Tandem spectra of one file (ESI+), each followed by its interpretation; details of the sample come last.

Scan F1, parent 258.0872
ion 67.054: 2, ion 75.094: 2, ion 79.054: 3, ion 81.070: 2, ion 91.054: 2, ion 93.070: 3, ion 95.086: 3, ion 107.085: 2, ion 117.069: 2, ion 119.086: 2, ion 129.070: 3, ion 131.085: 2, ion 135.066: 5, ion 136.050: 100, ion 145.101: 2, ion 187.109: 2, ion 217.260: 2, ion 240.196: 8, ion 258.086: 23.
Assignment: C13H12N3O3+ fits the precursor and fragments; [M+H]+ of C13H11N3O3. Structure not assigned. RT = 3.3 min.
Peaks:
- 136.050 = C6H6N3O+
- 258.086 = precursor

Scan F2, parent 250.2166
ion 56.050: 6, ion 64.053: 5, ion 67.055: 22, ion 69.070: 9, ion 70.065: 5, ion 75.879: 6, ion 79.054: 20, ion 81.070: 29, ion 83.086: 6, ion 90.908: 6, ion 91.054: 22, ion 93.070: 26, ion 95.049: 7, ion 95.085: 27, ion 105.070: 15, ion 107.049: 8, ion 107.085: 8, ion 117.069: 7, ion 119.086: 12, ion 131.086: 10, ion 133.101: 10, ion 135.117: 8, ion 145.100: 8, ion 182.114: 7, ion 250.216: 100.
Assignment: Composition C16H28NO+; not identified further. RT = 3.3 min.
Peaks:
- 56.050 = C3H6N+
- 67.055 = C5H7+
- 69.070 = C5H9+
- 70.065 = C4H8N+
- 79.054 = C6H7+
- 81.070 = C6H9+
- 83.086 = C6H11+
- 91.054 = C7H7+
- 93.070 = C7H9+
- 95.049 = C6H7O+
- 95.085 = C7H11+
- 105.070 = C8H9+
- 107.049 = C7H7O+
- 107.085 = C8H11+
- 117.069 = C9H9+
- 119.086 = C9H11+
- 131.086 = C10H11+
- 133.101 = C10H13+
- 135.117 = C10H15+
- 250.216 = precursor

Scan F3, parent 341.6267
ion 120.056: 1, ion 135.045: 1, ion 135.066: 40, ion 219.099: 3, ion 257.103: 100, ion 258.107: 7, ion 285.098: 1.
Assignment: No annotation. RT = 3.4 min

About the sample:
Source given for the study: environmental samples
Mass spectrometer: Q Exactive
Method: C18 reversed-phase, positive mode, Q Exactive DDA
Data set: Earth Microbiome Project - EMP500 - Metabolomics v2 - Q-Exactive
Tags: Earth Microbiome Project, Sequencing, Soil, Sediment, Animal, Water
